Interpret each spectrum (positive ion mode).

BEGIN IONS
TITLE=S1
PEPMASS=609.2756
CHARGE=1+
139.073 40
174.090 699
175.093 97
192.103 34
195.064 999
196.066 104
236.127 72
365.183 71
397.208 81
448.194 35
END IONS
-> [M+H]+, C33H40N2O9, COC(=O)C1C2CC3c4[nH]c5cc(OC)ccc5c4CCN3CC2CC(OC(=O)c2cc(OC)c(OC)c(OC)c2)C1OC, Reserpine [level 2]. Belongs to Alkaloids and derivatives / Yohimbine alkaloids. RT = 1.4 min Energy setting: 46.
Annotated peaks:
- 174.090 C11H12NO+
- 195.064 C10H11O4+ (piece *C(=O)c1cc(OC)c(OC)c(OC)c1)
- 236.127 C13H18NO3+
- 365.183 C22H25N2O3+
- 397.208 C23H29N2O4+
- 448.194 C23H30NO8+

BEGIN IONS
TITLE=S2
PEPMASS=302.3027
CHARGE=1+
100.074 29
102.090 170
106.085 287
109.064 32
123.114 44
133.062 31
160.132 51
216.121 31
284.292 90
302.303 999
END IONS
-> Composition C18H40NO2+; not identified further. RT = 1.1 min Energy setting: 22.
Annotated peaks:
- 100.074 C5H10NO+
- 102.090 C5H12NO+
- 106.085 C4H12NO2+
- 160.132 C8H18NO2+
- 284.292 C18H38NO+ loss of H2O
- 302.303 precursor
Candidates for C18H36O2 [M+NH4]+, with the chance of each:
- stearic acid, CCCCCCCCCCCCCCCCCC(=O)O 0.30
- not listed 0.70

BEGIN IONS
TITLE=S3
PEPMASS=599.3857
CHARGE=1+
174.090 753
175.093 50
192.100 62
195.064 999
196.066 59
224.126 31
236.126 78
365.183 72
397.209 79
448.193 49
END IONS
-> Unknown. RT = 1.1 min Energy setting: 45.

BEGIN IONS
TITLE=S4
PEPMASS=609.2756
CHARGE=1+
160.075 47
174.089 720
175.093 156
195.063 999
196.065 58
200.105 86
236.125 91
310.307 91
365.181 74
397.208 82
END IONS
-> [M+H]+ of C33H40N2O9. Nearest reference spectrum Reserpine, COC(=O)C1C2CC3c4[nH]c5cc(OC)ccc5c4CCN3CC2CC(OC(=O)c2cc(OC)c(OC)c(OC)c2)C1OC; the fit is partial, so an isomer is as likely. (Alkaloids and derivatives / Yohimbine alkaloids). RT = 2.0 min Energy setting: 46.
Annotated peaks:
- 160.075 C10H10NO+
- 174.089 C11H12NO+
- 195.063 C10H11O4+
- 200.105 C13H14NO+
- 236.125 C13H18NO3+
- 365.181 C22H25N2O3+
- 397.208 C23H29N2O4+

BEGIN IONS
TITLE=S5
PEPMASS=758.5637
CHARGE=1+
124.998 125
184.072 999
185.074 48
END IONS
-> [M+H]+ of PC 34:2, C42H80NO8P (rule-based lipid annotation). Sum composition; the individual chains are not resolved. RT = 1.4 min Energy setting: 58.
Annotated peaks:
- 124.998 C2H6O4P+
- 184.072 C5H15NO4P+

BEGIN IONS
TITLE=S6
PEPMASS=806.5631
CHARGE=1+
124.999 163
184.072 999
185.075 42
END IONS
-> C46H81NO8P+; most likely C46H80NO8P as [M+H]+. No structure assigned. Likely class: Glycerophospholipids. RT = 2.4 min Energy setting: 62.
Annotated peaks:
- 124.999 C2H6O4P+
- 184.072 C5H15NO4P+

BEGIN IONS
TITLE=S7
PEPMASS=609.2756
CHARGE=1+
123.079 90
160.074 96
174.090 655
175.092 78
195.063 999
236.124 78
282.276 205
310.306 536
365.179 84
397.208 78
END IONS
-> [M+H]+ of C33H40N2O9: Reserpine, COC(=O)C1C2CC3c4[nH]c5cc(OC)ccc5c4CCN3CC2CC(OC(=O)c2cc(OC)c(OC)c(OC)c2)C1OC, or an isomer much like it. RT = 0.6 min Energy setting: 46.
Annotated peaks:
- 123.079 C8H11O+
- 160.074 C10H10NO+
- 174.090 C11H12NO+
- 195.063 C10H11O4+
- 365.179 C16H29O9+
- 397.208 C23H29N2O4+
Candidates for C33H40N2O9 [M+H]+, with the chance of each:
- Reserpine, COC(=O)C1C2CC3c4[nH]c5cc(OC)ccc5c4CCN3CC2CC(OC(=O)c2cc(OC)c(OC)c(OC)c2)C1OC 0.36
- Methoserpidine, COC(=O)C1C2CC3c4[nH]c5ccc(OC)cc5c4CCN3CC2CC(OC(=O)c2cc(OC)c(OC)c(OC)c2)C1OC 0.12
- not listed 0.52

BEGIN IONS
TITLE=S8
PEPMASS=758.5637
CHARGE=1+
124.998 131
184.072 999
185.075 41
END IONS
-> Level 3: PC 34:2 | C42H80NO8P | [M+H]+. RT = 2.4 min Energy setting: 58.
Annotated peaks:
- 124.998 C2H6O4P+
- 184.072 C5H15NO4P+

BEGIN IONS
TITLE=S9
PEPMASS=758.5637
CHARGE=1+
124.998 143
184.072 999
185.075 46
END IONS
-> [M+H]+ of PC 34:2, C42H80NO8P (rule-based lipid annotation). RT = 3.0 min Energy setting: 58.
Annotated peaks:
- 124.998 C2H6O4P+
- 184.072 C5H15NO4P+

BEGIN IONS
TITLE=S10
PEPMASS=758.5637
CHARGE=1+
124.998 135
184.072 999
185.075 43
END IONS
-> Level 3: PC 34:2 | C42H80NO8P | [M+H]+. RT = 2.8 min Energy setting: 58.
Annotated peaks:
- 124.998 C2H6O4P+
- 184.072 C5H15NO4P+

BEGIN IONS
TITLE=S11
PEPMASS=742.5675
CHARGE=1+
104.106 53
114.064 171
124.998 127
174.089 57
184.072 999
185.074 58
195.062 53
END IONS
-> C42H81NO7P+; most likely C42H80NO7P as [M+H]+. No structure assigned. Likely class: Glycerophospholipids. RT = 2.9 min Energy setting: 57.
Annotated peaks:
- 104.106 C5H14NO+
- 124.998 C2H6O4P+
- 184.072 C5H15NO4P+

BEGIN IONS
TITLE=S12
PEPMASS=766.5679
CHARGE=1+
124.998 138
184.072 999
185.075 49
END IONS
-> Level 3: PC O-36:5 | C44H80NO7P | [M+H]+. RT = 2.5 min Energy setting: 59.
Annotated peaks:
- 124.998 C2H6O4P+
- 184.072 C5H15NO4P+

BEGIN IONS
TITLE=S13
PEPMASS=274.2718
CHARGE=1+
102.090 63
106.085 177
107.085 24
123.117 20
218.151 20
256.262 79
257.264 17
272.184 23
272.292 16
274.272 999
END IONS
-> Composition C16H36NO2+; not identified further. RT = 1.3 min Energy setting: 19.
Annotated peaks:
- 102.090 C5H12NO+
- 106.085 C4H12NO2+
- 107.085 C8H11+
- 256.262 C16H34NO+ loss of H2O
- 274.272 precursor
Candidates, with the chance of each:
- Palmitic acid, CCCCCCCCCCCCCCCC(=O)O as [M+NH4]+ 0.30
- Lauryldiethanolamine, CCCCCCCCCCCCN(CCO)CCO as [M+H]+ 0.10
- Methyl pentadecanoate, CCCCCCCCCCCCCCC(=O)OC as [M+NH4]+ 0.10
- not listed 0.50

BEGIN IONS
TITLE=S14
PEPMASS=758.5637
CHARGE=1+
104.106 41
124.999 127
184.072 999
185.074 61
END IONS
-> [M+H]+ of PC 34:2, C42H80NO8P. RT = 2.3 min Energy setting: 58.
Annotated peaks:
- 104.106 C5H14NO+
- 124.999 C2H6O4P+
- 184.072 C5H15NO4P+

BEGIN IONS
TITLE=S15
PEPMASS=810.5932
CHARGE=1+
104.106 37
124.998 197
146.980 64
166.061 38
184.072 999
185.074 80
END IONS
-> C46H85NO8P+; most likely C46H84NO8P as [M+H]+. No structure assigned. Likely class: Glycerophospholipids. RT = 1.9 min Energy setting: 62.
Annotated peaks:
- 124.998 C2H6O4P+
- 184.072 C5H15NO4P+

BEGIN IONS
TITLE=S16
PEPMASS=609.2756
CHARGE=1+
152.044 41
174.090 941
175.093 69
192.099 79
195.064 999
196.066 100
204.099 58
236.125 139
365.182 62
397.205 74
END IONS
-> [M+H]+, C33H40N2O9, COC(=O)C1C2CC3c4[nH]c5cc(OC)ccc5c4CCN3CC2CC(OC(=O)c2cc(OC)c(OC)c(OC)c2)C1OC, Reserpine [level 2]. Class: Alkaloids and derivatives > Yohimbine alkaloids. RT = 1.8 min Energy setting: 46.
Annotated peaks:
- 174.090 C11H12NO+
- 192.099 C11H14NO2+
- 195.064 C10H11O4+ (piece *C(=O)c1cc(OC)c(OC)c(OC)c1)
- 236.125 C13H18NO3+
- 365.182 C22H25N2O3+

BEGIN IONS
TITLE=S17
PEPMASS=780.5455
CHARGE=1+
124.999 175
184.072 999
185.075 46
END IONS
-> Composition C42H80NNaO8P+; not identified further. Likely class: Glycerophospholipids. Another ion of the same compound would help confirm this. RT = 2.8 min Energy setting: 60.

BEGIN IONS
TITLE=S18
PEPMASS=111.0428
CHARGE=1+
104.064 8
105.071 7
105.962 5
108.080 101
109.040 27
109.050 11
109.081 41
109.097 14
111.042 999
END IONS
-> Unassigned. RT = 0.5 min Energy setting: 6.

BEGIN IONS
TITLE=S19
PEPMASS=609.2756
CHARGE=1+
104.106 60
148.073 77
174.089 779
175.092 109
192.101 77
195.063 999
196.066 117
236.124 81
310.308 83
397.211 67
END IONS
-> Tentative: Reserpine (C33H40N2O9, [M+H]+), c1c(OC)ccc2c3c([nH]c12)C1CC2C(CC(OC(=O)c4cc(OC)c(OC)c(OC)c4)C(OC)C2C(=O)OC)CN1CC3, or a close isomer. (Alkaloids and derivatives > Yohimbine alkaloids). RT = 2.7 min Energy setting: 46.
Annotated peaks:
- 174.089 C11H12NO+
- 192.101 C11H14NO2+
- 195.063 C10H11O4+

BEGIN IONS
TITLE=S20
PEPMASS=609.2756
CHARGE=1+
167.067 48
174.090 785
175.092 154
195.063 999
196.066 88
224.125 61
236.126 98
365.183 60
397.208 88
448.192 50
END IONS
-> Neutral formula C33H40N2O9 ([M+H]+); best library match Reserpine, SMILES COC(=O)C1C2CC3c4[nH]c5cc(OC)ccc5c4CCN3CC2CC(OC(=O)c2cc(OC)c(OC)c(OC)c2)C1OC. Class: Alkaloids and derivatives > Yohimbine alkaloids. RT = 1.6 min Energy setting: 46.
Annotated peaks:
- 174.090 C11H12NO+
- 195.063 C10H11O4+ (piece *C(=O)c1cc(OC)c(OC)c(OC)c1)
- 236.126 C13H18NO3+
- 365.183 C22H25N2O3+
- 397.208 C23H29N2O4+
- 448.192 C23H30NO8+

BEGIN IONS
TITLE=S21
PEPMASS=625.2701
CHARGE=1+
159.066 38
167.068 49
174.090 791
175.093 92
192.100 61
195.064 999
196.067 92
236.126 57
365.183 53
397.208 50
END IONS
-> C33H41N2O10+; most likely C33H40N2O10 as [M+H]+. No structure assigned. RT = 1.5 min Energy setting: 48.
Annotated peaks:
- 167.068 C9H11O3+
- 174.090 C11H12NO+
- 192.100 C11H14NO2+
- 195.064 C10H11O4+
- 236.126 C13H18NO3+
- 365.183 C22H25N2O3+
- 397.208 C23H29N2O4+

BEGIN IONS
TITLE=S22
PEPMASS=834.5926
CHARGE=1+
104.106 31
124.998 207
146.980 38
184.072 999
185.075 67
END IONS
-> [M+H]+ of PC 40:6, C48H84NO8P. RT = 2.5 min Energy setting: 64.3.
Annotated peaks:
- 124.998 C2H6O4P+
- 184.072 C5H15NO4P+

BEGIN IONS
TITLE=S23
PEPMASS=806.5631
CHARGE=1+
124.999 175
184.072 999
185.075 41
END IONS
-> C46H81NO8P+; most likely C46H80NO8P as [M+H]+. No structure assigned. Likely class: Glycerophospholipids. RT = 2.6 min Energy setting: 62.
Annotated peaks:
- 124.999 C2H6O4P+
- 184.072 C5H15NO4P+

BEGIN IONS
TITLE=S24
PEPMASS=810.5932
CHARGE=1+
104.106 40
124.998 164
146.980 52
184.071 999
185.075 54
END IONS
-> C46H85NO8P+; most likely C46H84NO8P as [M+H]+. No structure assigned. Likely class: Glycerophospholipids. RT = 2.2 min Energy setting: 62.
Annotated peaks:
- 124.998 C2H6O4P+
- 184.071 C5H15NO4P+

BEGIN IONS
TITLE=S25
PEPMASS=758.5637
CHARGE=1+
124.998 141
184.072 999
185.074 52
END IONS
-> Level 3: PC 34:2 | C42H80NO8P | [M+H]+. RT = 2.6 min Energy setting: 58.
Annotated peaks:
- 124.998 C2H6O4P+
- 184.072 C5H15NO4P+

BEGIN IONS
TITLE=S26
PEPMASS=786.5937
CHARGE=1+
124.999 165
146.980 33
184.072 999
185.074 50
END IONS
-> Composition C44H85NO8P+; not identified further. Likely class: Glycerophospholipids. RT = 1.6 min Energy setting: 60.
Annotated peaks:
- 124.999 C2H6O4P+
- 184.072 C5H15NO4P+

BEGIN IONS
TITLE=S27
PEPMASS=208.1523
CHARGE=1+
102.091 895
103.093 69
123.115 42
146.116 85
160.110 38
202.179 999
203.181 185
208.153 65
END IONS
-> Unknown. RT = 1.6 min Energy setting: 14.

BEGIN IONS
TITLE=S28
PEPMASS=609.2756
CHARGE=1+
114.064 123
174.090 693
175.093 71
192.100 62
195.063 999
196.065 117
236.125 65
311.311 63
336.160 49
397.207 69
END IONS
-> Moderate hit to Reserpine, COC(=O)C1C2CC3c4[nH]c5cc(OC)ccc5c4CCN3CC2CC(OC(=O)c2cc(OC)c(OC)c(OC)c2)C1OC; C33H40N2O9 as [M+H]+. The formula is firmer than the structure. Belongs to Alkaloids and derivatives > Yohimbine alkaloids. RT = 2.8 min Energy setting: 46.
Annotated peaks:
- 174.090 C11H12NO+
- 192.100 C11H14NO2+
- 195.063 C10H11O4+
- 236.125 C13H18NO3+

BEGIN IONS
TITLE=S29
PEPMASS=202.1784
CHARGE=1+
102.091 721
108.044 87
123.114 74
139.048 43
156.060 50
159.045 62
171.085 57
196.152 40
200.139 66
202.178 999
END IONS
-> Composition C11H24NO2+; not identified further. RT = 2.1 min Energy setting: 14.
Annotated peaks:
- 102.091 C5H12NO+
- 202.178 precursor
Candidates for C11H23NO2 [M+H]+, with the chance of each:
- 4-Hydroxy-1-(2-hydroxyethyl)-2,2,6,6-tetramethylpiperidine, CC1(C)CC(O)CC(C)(C)N1CCO 0.22
- not listed 0.78

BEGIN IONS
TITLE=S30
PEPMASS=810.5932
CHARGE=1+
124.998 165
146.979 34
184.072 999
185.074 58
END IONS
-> C46H85NO8P+; most likely C46H84NO8P as [M+H]+. No structure assigned. Likely class: Glycerophospholipids. RT = 2.3 min Energy setting: 62.
Annotated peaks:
- 124.998 C2H6O4P+
- 184.072 C5H15NO4P+

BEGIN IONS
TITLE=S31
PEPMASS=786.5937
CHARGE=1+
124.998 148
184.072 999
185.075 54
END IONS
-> PC 36:2, C44H84NO8P, [M+H]+; phosphatidylcholine by its class-specific fragments. RT = 2.4 min Energy setting: 60.
Annotated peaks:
- 124.998 C2H6O4P+
- 184.072 C5H15NO4P+

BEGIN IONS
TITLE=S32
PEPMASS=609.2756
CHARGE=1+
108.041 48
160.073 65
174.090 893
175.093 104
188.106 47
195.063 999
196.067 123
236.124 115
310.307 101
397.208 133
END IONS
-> C33H40N2O9, [M+H]+: Reserpine or an isomer (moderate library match). COC(=O)C1C2CC3c4[nH]c5cc(OC)ccc5c4CCN3CC2CC(OC(=O)c2cc(OC)c(OC)c(OC)c2)C1OC. Class: Alkaloids and derivatives / Yohimbine alkaloids. RT = 2.1 min Energy setting: 46.
Annotated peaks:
- 174.090 C11H12NO+
- 188.106 C12H14NO+
- 195.063 C10H11O4+
- 397.208 C23H29N2O4+

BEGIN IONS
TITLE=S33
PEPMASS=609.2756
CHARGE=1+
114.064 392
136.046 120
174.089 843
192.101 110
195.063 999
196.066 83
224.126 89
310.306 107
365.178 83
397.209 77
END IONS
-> [M+H]+ of C33H40N2O9: Reserpine, COC(=O)C1C2CC3c4[nH]c5cc(OC)ccc5c4CCN3CC2CC(OC(=O)c2cc(OC)c(OC)c(OC)c2)C1OC, or an isomer much like it. RT = 3.0 min Energy setting: 46.
Annotated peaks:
- 174.089 C11H12NO+
- 192.101 C11H14NO2+
- 195.063 C10H11O4+
- 224.126 C12H18NO3+
- 365.178 C16H29O9+
- 397.209 C23H29N2O4+
Candidates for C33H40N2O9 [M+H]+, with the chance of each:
- Reserpine, COC(=O)C1C2CC3c4[nH]c5cc(OC)ccc5c4CCN3CC2CC(OC(=O)c2cc(OC)c(OC)c(OC)c2)C1OC 0.35
- Methoserpidine, COC(=O)C1C2CC3c4[nH]c5ccc(OC)cc5c4CCN3CC2CC(OC(=O)c2cc(OC)c(OC)c(OC)c2)C1OC 0.12
- not listed 0.53

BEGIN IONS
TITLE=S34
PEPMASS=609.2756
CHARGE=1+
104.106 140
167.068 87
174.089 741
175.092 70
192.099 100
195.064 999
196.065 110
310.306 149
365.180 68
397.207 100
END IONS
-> [M+H]+ of C33H40N2O9: Reserpine, COC(=O)C1C2CC3c4[nH]c5cc(OC)ccc5c4CCN3CC2CC(OC(=O)c2cc(OC)c(OC)c(OC)c2)C1OC, or an isomer much like it. RT = 2.3 min Energy setting: 46.
Annotated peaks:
- 104.106 C5H14NO+
- 192.099 C11H14NO2+
- 195.064 C10H11O4+
- 397.207 C23H29N2O4+
Candidates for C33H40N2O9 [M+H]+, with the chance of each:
- Reserpine, COC(=O)C1C2CC3c4[nH]c5cc(OC)ccc5c4CCN3CC2CC(OC(=O)c2cc(OC)c(OC)c(OC)c2)C1OC 0.36
- Methoserpidine, COC(=O)C1C2CC3c4[nH]c5ccc(OC)cc5c4CCN3CC2CC(OC(=O)c2cc(OC)c(OC)c(OC)c2)C1OC 0.12
- not listed 0.52

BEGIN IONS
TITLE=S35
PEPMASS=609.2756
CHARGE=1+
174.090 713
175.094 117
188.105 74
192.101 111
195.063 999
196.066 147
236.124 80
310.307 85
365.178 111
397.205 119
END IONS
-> [M+H]+ of C33H40N2O9. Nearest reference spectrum Reserpine, COC(=O)C1C2CC3c4[nH]c5cc(OC)ccc5c4CCN3CC2CC(OC(=O)c2cc(OC)c(OC)c(OC)c2)C1OC; the fit is partial, so an isomer is as likely. Belongs to Alkaloids and derivatives > Yohimbine alkaloids. RT = 2.6 min Energy setting: 46.
Annotated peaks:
- 174.090 C11H12NO+
- 188.105 C12H14NO+
- 192.101 C11H14NO2+
- 195.063 C10H11O4+

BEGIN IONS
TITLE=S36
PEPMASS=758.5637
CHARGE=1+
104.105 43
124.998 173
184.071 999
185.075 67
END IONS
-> phosphatidylcholine; PC 34:2; C42H80NO8P; [M+H]+. RT = 2.1 min Energy setting: 58.
Annotated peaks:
- 104.105 C5H14NO+
- 124.998 C2H6O4P+
- 184.071 C5H15NO4P+

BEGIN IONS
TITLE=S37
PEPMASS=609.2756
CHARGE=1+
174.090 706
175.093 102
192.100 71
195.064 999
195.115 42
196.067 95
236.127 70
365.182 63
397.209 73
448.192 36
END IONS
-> Putatively Reserpine (C33H40N2O9, [M+H]+): C12CC(OC(=O)c3cc(OC)c(OC)c(OC)c3)C(OC)C(C(=O)OC)C1CC1c3[nH]c4cc(OC)ccc4c3CCN1C2. Compound class: Alkaloids and derivatives / Yohimbine alkaloids. RT = 1.2 min Energy setting: 46.
Annotated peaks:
- 174.090 C11H12NO+
- 192.100 C11H14NO2+
- 195.064 C10H11O4+ (piece *C(=O)c1cc(OC)c(OC)c(OC)c1)
- 236.127 C13H18NO3+
- 365.182 C22H25N2O3+
- 397.209 C23H29N2O4+
- 448.192 C23H30NO8+

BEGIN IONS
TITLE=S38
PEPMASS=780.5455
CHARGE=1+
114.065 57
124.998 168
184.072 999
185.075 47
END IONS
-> Composition C42H80NNaO8P+; not identified further. Likely class: Glycerophospholipids. Another ion of the same compound would help confirm this. RT = 3.0 min Energy setting: 60.

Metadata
Species: Homo sapiens
MS platform: Agilent 6550 QTOF
Sample metadata: material: follicular fluid; method: HILIC positive mode; fertility status: Control; sample source: Follicular fluid
Data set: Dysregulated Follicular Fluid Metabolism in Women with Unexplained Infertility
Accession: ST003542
